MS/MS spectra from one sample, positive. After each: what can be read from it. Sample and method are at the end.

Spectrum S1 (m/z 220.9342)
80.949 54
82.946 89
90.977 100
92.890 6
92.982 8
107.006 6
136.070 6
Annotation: Not annotated. RT = 35 s

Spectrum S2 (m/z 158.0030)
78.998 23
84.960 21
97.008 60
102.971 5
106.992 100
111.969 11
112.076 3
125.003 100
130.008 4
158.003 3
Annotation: Unassigned. RT = 50 s

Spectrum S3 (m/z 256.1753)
84.960 4
89.060 100 C4H9O2+ (*CCOCCO)
133.086 68 C6H13O3+ (*CCOCCOCCO)
151.097 7 C6H15O4+ (*OCCOCCOCCO)
158.928 4
176.938 3
177.112 9 C8H17O4+ (*CCOCCOCCOCCO)
195.123 4
232.928 8
239.149 70 C10H23O6+ (loss of NH3)
250.939 3
Annotation: C10H22O6, seen as [M+NH4]+; assigned to pentaethylene glycol, OCCOCCOCCOCCOCCO. Class: Organooxygen compounds. RT = 130 s.
Structure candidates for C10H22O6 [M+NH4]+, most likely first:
  pentaethylene glycol, OCCOCCOCCOCCOCCO 0.91
  something else 0.09

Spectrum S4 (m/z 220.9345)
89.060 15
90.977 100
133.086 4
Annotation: Unassigned. RT = 139 s

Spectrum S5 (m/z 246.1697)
88.076 17
95.086 11 C7H11+
101.074 5
103.039 7 C4H7O3+
123.081 62
125.060 6 C7H9O2+
146.081 18
151.076 10 C9H11O2+ (loss of C3H13NO2)
164.092 46 C6H14NO4+ (loss of C6H10)
165.091 10 C10H13O2+ (loss of C2H11NO2)
183.102 61 C10H15O3+ (loss of C2H9NO)
201.112 7 C10H17O4+ (loss of C2H7N)
211.096 9
228.140 8
246.171 100 C12H24NO4+ (precursor)
Annotation: Ion formula C12H24NO4+; adduct and structure open. RT = 147 s

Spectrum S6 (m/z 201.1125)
93.070 5 C7H9+
95.050 10 C6H7O+
95.086 36 C7H11+
103.039 6 C4H7O3+ (loss of C6H10O)
111.081 5 C7H11O+ (loss of C3H6O3)
119.086 12 C9H11+ (loss of CH6O4)
121.101 4
123.044 3
123.081 100
131.974 3
137.096 7 C9H13O+ (loss of CH2O2 + H2O)
139.075 3
141.055 15 C7H9O3+ (loss of C3H8O)
165.091 6 C10H13O2+ (loss of 2 H2O)
183.102 10 C10H15O3+ (loss of H2O)
201.110 20
Annotation: Ion formula C10H17O4+; adduct and structure open. RT = 152 s

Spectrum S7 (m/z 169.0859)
79.055 10 C6H7+ (loss of C3H6O3)
81.071 43 C6H9+ (loss of C3H4O3)
109.065 100 C7H9O+ (loss of C2H4O2)
111.044 13 C6H7O2+ (loss of C3H6O)
123.081 46
127.076 4
141.091 3
169.086 6 C9H13O3+ (precursor)
Annotation: Ion formula C9H13O3+; adduct and structure open. RT = 155 s

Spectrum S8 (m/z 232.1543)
81.071 15 C6H9+
88.076 52 C4H10NO+
106.087 100 C4H12NO2+
109.065 64 C7H9O+
111.045 22 C6H7O2+
125.060 21 C7H9O2+
127.075 21 C7H11O2+
136.062 23
151.076 50 C9H11O2+ (loss of C2H11NO2)
155.071 42 C8H11O3+ (loss of C3H11NO)
168.074 18
169.086 32 C9H13O3+ (loss of C2H9NO)
179.070 28
197.081 69
201.076 24
208.956 34
214.073 20
214.181 37
215.092 23
Annotation: Ion formula C11H22NO4+; adduct and structure open. RT = 156 s

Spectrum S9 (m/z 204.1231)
81.071 16 C6H9+
109.065 100 C7H9O+ (loss of C2H9NO3)
111.044 10 C6H7O2+ (loss of C3H11NO2)
123.081 26
127.076 5 C7H11O2+ (loss of C2H7NO2)
141.091 9 C8H13O2+ (loss of CH5NO2)
169.086 63 C9H13O3+ (loss of H2O + NH3)
Annotation: Ion formula C9H18NO4+; adduct and structure open. Class: Lactones. RT = 158 s

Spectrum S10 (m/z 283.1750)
89.060 100 C4H9O2+ (*CCOCCO)
133.086 44 C6H13O3+ (*CCOCCOCCO)
177.112 7 C8H17O4+ (*CCOCCOCCOCCO)
192.076 5
225.073 3
265.105 6
283.177 8 C12H27O7+ (precursor)
Annotation: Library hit: Hexaethylene glycol; C12H26O7; [M+H]+; C(COCCOCCO)OCCOCCOCCO. Class: Organic oxygen compounds > Organooxygen compounds. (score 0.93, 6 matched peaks). RT = 165 s

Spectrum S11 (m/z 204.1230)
81.070 15 C6H9+
109.065 100 C7H9O+ (loss of C2H9NO3)
111.044 8 C6H7O2+ (loss of C3H11NO2)
123.081 24
127.076 5 C7H11O2+ (loss of C2H7NO2)
141.091 11 C8H13O2+ (loss of CH5NO2)
169.086 71 C9H13O3+ (loss of H2O + NH3)
Annotation: Ion formula C9H18NO4+; adduct and structure open. Class: Lactones. RT = 179 s

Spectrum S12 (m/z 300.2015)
87.045 8 C4H7O2+
89.060 100 C4H9O2+ (*CCOCCO)
133.086 65 C6H13O3+ (*CCOCCOCCO)
177.112 16
195.123 4
232.154 5 C11H22NO4+ (loss of CH8O3)
239.149 4 C10H23O6+ (*OCCOCCOCCOCCOCCO)
283.175 52 C12H27O7+ (loss of NH3)
Annotation: C12H26O7, seen as [M+NH4]+; assigned to Hexaethylene glycol, OCCOCCOCCOCCOCCOCCO. Class: Organooxygen compounds. RT = 190 s.
Structure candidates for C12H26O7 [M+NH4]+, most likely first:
  Hexaethylene glycol, OCCOCCOCCOCCOCCOCCO 0.94
  something else 0.06

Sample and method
Mass spectrometer: Q Exactive
Run type: blank
Study: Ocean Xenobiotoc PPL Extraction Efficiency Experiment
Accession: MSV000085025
